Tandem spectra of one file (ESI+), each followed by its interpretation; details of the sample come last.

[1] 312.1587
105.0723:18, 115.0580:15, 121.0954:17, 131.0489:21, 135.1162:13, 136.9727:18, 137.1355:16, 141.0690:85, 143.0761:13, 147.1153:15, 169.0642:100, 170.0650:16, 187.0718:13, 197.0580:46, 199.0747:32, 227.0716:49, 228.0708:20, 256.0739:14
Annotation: Ion formula C19H22NO3+; adduct and structure open. Estimated probability 0.98. Elutes at 9.0 min.
Annotated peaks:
199.0747 C13H11O2+
197.0580 C13H9O2+
169.0642 C12H9O+
147.1153 C11H15+
141.0690 C11H9+
135.1162 C10H15+
131.0489 C9H7O+

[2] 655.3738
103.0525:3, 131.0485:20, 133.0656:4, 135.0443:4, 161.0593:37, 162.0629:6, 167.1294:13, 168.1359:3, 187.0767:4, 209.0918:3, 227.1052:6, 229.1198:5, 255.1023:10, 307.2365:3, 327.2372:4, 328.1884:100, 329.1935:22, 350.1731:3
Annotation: Ion formula C40H51N2O6+; adduct and structure open. Likely class: Benzodioxoles. Estimated probability 0.95. Elutes at 9.0 min.
Annotated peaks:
328.1884 C20H26NO3+
255.1023 C16H15O3+
227.1052 C15H15O2+
161.0593 C10H9O2+
131.0485 C9H7O+

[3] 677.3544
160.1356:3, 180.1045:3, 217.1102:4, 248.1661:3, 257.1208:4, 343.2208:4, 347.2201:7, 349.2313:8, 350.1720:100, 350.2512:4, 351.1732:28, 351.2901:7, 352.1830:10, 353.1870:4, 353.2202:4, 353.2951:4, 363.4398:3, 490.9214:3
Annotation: Ion formula C40H50N2NaO6+; adduct and structure open. This ion alone may not settle the call. Estimated probability 0.92. Elutes at 9.0 min.
Annotated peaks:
353.2951 C24H37N2+
351.2901 C22H39O3+
349.2313 C16H33N2O6+

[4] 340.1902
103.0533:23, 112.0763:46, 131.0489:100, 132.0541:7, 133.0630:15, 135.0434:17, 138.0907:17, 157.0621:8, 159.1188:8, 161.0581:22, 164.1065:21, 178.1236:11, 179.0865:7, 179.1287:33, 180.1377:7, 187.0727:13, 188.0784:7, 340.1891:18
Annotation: Ion formula C21H26NO3+; adduct and structure open. Likely class: Benzodioxoles. Estimated probability 1.00. Elutes at 9.2 min.
Annotated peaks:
340.1891 C21H26NO3+ precursor
180.1377 C11H18NO+
179.0865 C14H11+
178.1236 C11H16NO+
164.1065 C10H14NO+
138.0907 C8H12NO+
135.0434 C8H7O2+
131.0489 C9H7O+
112.0763 C6H10NO+
103.0533 C8H7+

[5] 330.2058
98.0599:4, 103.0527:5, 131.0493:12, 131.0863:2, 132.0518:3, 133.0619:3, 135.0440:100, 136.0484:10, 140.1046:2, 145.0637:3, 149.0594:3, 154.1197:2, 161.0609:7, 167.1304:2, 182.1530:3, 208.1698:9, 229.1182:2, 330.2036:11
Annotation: Ion formula C20H28NO3+; adduct and structure open. Likely class: Benzodioxoles. Estimated probability 1.00. Elutes at 9.3 min.
Annotated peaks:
330.2036 C20H28NO3+ precursor
208.1698 C13H22NO+
135.0440 C8H7O2+
131.0493 C9H7O+
98.0599 C5H8NO+

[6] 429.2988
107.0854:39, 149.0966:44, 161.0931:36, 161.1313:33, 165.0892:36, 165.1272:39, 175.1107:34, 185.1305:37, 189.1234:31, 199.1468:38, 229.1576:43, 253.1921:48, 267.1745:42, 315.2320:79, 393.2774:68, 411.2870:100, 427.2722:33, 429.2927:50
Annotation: Ion C27H41O4+, likely [M+H]+ of C27H40O4; structure open. Estimated probability 0.91. Elutes at 9.4 min.
Annotated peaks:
411.2870 C27H39O3+ loss of H2O
393.2774 C27H37O2+ loss of 2 H2O
315.2320 C21H31O2+
267.1745 C19H23O+
229.1576 C16H21O+
199.1468 C15H19+
175.1107 C12H15O+
165.1272 C11H17O+
161.1313 C12H17+
149.0966 C10H13O+
107.0854 C8H11+
Chance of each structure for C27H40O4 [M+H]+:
Hecogenone, CC1CCC2(OC1)OC1CC3C4CCC5CC(=O)CCC5(C)C4CC(=O)C3(C)C1C2C, p=0.22
(5alpha,25s)-spirostan-3,6-dione, CC1CCC2(OC1)OC1CC3C4CC(=O)C5CC(=O)CCC5(C)C4CCC3(C)C1C2C, p=0.03
something else, p=0.75

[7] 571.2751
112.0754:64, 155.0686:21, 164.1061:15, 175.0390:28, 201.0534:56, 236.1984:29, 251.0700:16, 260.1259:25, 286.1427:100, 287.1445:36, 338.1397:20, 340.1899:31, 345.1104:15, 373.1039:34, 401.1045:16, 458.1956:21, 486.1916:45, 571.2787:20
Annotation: Ion formula C34H39N2O6+; adduct and structure open. Likely class: Benzodioxoles. Estimated probability 0.99. Elutes at 9.4 min.
Annotated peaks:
571.2787 C34H39N2O6+ precursor
486.1916 C29H28NO6+ loss of C5H11N
458.1956 C28H28NO5+
373.1039 C23H17O5+
345.1104 C22H17O4+
340.1899 C21H26NO3+
338.1397 C20H20NO4+
286.1427 C17H20NO3+
260.1259 C15H18NO3+
251.0700 C16H11O3+
201.0534 C12H9O3+
175.0390 C10H7O3+
164.1061 C10H14NO+
112.0754 C6H10NO+

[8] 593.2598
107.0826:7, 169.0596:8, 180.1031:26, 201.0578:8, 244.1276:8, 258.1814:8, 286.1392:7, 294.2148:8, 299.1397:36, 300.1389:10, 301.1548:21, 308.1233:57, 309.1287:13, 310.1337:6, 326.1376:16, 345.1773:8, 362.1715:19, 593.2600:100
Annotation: Ion formula C34H38N2NaO6+; adduct and structure open. Likely class: Benzodioxoles. This ion alone may not settle the call. Estimated probability 0.95. Elutes at 9.5 min.
Annotated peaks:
593.2600 C34H38N2NaO6+ precursor
362.1715 C21H25NNaO3+
345.1773 C17H26N2NaO4+
308.1233 C17H19NNaO3+
286.1392 C15H21NNaO3+
258.1814 C15H25NNaO+
169.0596 C7H9N2O3+

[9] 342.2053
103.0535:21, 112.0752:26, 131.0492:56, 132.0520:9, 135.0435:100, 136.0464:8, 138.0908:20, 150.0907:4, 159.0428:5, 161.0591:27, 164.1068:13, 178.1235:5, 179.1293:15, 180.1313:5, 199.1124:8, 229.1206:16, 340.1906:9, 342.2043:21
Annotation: Ion formula C21H28NO3+; adduct and structure open. Likely class: Benzodioxoles. Estimated probability 1.00. Elutes at 9.5 min.
Annotated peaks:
342.2043 C21H28NO3+ precursor
229.1206 C15H17O2+
199.1124 C14H15O+
179.1293 C11H17NO+•
178.1235 C11H16NO+
164.1068 C10H14NO+
161.0591 C10H9O2+
159.0428 C10H7O2+
150.0907 C9H12NO+
138.0908 C8H12NO+
135.0435 C8H7O2+
131.0492 C9H7O+
112.0752 C6H10NO+
103.0535 C8H7+

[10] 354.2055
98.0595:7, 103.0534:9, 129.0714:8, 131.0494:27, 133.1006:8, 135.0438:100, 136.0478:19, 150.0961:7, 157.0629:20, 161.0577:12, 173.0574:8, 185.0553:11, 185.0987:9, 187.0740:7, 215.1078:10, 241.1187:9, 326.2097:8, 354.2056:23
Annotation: Ion formula C22H28NO3+; adduct and structure open. Likely class: Benzodioxoles. Estimated probability 1.00. Elutes at 9.7 min.
Annotated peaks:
354.2056 C22H28NO3+ precursor
326.2097 C21H28NO2+ loss of CO
215.1078 C14H15O2+
187.0740 C12H11O2+
135.0438 C8H7O2+
133.1006 C10H13+
131.0494 C9H7O+
103.0534 C8H7+
98.0595 C5H8NO+

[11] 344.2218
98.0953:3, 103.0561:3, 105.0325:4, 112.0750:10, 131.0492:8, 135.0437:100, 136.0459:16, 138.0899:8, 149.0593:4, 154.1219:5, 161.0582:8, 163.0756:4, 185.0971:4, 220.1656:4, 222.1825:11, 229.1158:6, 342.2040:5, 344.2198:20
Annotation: [M+H]+ of C21H29NO3. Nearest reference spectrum Piperolein B, O=C(CCCCCCC=Cc1ccc2c(c1)OCO2)N1CCCCC1; the fit is partial, so an isomer is as likely. Class: Benzodioxoles. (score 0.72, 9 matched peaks). Elutes at 9.8 min.
Annotated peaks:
344.2198 C21H30NO3+ precursor
154.1219 C9H16NO+
135.0437 C8H7O2+
131.0492 C9H7O+
112.0750 C6H10NO+
98.0953 C6H12N+

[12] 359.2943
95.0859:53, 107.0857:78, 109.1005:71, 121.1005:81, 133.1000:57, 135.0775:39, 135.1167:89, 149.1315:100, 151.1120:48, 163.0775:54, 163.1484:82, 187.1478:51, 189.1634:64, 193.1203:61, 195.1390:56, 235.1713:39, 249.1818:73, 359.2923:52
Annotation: Ion formula C24H39O2+; adduct and structure open. Likely class: Steroids and steroid derivatives. Estimated probability 1.00. Elutes at 9.8 min.
Annotated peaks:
359.2923 C24H39O2+ precursor
195.1390 C12H19O2+
189.1634 C14H21+
187.1478 C14H19+
163.1484 C12H19+
151.1120 C10H15O+
149.1315 C11H17+
135.1167 C10H15+
133.1000 C10H13+
121.1005 C9H13+
109.1005 C8H13+
107.0857 C8H11+
95.0859 C7H11+

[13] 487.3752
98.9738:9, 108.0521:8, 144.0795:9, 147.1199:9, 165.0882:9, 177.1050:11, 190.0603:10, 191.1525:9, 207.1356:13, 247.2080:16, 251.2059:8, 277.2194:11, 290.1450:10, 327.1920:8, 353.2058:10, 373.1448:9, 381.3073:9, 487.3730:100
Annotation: No annotation. Elutes at 10.2 min.

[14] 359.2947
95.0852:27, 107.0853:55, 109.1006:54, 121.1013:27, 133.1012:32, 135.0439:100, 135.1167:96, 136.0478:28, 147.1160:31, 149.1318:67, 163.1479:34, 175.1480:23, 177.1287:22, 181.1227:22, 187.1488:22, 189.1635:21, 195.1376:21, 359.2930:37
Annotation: Ion formula C24H39O2+; adduct and structure open. Likely class: Steroids and steroid derivatives. Estimated probability 1.00. Elutes at 10.2 min.
Annotated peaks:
359.2930 C24H39O2+ precursor
195.1376 C12H19O2+
189.1635 C14H21+
187.1488 C14H19+
181.1227 C11H17O2+
175.1480 C13H19+
163.1479 C12H19+
149.1318 C11H17+
147.1160 C11H15+
135.1167 C10H15+
135.0439 C8H7O2+
133.1012 C10H13+
121.1013 C9H13+
109.1006 C8H13+
107.0853 C8H11+
95.0852 C7H11+

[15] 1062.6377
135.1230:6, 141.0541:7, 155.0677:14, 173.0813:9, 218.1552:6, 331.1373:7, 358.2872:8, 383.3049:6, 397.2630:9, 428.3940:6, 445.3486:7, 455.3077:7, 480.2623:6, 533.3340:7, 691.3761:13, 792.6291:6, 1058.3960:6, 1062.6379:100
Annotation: Not annotated. Elutes at 10.3 min.

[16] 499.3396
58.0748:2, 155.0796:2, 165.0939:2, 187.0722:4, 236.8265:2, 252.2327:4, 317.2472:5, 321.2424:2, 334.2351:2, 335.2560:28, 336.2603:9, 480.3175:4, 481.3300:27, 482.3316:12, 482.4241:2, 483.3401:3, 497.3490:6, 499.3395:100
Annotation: Ion C29H48NaO5+, likely [M+Na]+ of C29H48O5; structure open. Likely class: Prenol lipids. Estimated probability 0.93. Elutes at 10.3 min.
Annotated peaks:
499.3395 C29H48NaO5+ precursor
481.3300 C29H46NaO4+ loss of H2O
321.2424 C20H33O3+
317.2472 C21H33O2+
187.0722 C10H12NaO2+
Chance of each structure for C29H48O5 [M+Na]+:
CC1=C(C)C(=O)C(CCC(C)(O)CCCC(C)CCCC(C)CCCC(C)C(=O)O)=C(C)C1=O, p=0.20
Cc1c(C)c2c(c(C)c1O)CCC(C)(CCCC(C)CCCC(C)(O)CCCC(C)C(=O)O)O2 (in silico), p=0.14
something else, p=0.66

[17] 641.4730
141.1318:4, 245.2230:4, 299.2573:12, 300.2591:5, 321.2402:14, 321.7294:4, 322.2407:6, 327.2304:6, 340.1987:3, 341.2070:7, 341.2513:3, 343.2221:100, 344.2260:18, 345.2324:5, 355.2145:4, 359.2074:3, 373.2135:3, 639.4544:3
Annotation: No annotation. Elutes at 10.7 min.

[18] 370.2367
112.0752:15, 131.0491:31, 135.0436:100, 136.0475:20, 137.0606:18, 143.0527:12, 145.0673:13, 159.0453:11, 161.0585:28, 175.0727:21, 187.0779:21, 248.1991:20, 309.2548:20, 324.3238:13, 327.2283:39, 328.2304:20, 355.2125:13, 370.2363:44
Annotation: Ion formula C23H32NO3+; adduct and structure open. Estimated probability 0.93. Elutes at 10.8 min.
Annotated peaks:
370.2363 C23H32NO3+ precursor
355.2125 C22H29NO3+•
248.1991 C16H26NO+
161.0585 C10H9O2+
137.0606 C8H9O2+
135.0436 C8H7O2+
131.0491 C9H7O+
112.0752 C6H10NO+

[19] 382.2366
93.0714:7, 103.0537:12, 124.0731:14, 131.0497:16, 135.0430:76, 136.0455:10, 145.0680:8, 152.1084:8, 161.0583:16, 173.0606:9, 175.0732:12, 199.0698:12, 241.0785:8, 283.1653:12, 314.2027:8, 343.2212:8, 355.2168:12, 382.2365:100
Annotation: Ion formula C24H32NO3+; adduct and structure open. Likely class: Benzodioxoles. Estimated probability 0.96. Elutes at 10.8 min.
Annotated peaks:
382.2365 C24H32NO3+ precursor
173.0606 C11H9O2+
161.0583 C10H9O2+
135.0430 C8H7O2+
131.0497 C9H7O+
103.0537 C8H7+

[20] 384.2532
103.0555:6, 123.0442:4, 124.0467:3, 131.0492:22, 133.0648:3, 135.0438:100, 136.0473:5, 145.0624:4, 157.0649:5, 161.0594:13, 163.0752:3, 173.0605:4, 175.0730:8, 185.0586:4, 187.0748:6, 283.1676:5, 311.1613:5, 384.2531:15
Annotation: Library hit: guineensine; C24H33NO3; [M+H]+; CC(C)CNC(=O)C=CC=CCCCCCCC=Cc1ccc2c(c1)OCO2. The spectrum does not place double bonds or branches. Compound class: Organoheterocyclic compounds > Benzodioxoles. Elutes at 11.0 min.
Annotated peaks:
384.2531 C24H34NO3+ precursor
283.1676 C19H23O2+
187.0748 C12H11O2+
185.0586 C12H9O2+
173.0605 C11H9O2+
163.0752 C10H11O2+
161.0594 C10H9O2+
157.0649 C11H9O+
135.0438 C8H7O2+
133.0648 C9H9O+
131.0492 C9H7O+
123.0442 C7H7O2+

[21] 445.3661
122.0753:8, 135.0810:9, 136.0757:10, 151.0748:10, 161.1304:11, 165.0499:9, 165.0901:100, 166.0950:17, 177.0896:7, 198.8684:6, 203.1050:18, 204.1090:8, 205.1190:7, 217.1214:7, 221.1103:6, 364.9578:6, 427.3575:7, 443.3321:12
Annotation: Ion formula C29H49O3+; adduct and structure open. Likely class: Prenol lipids. Estimated probability 0.92. Elutes at 11.3 min.
Annotated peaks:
427.3575 C29H47O2+ loss of H2O
217.1214 C14H17O2+
203.1050 C13H15O2+
177.0896 C11H13O2+
165.0901 C10H13O2+
151.0748 C9H11O2+
135.0810 C9H11O+

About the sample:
Sample origin: Homo sapiens
Instrument: maXis
Study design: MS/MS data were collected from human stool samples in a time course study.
Material: stool
Method: maXis instrument, MS/MS
Study: Human Stool Study from Human Stool
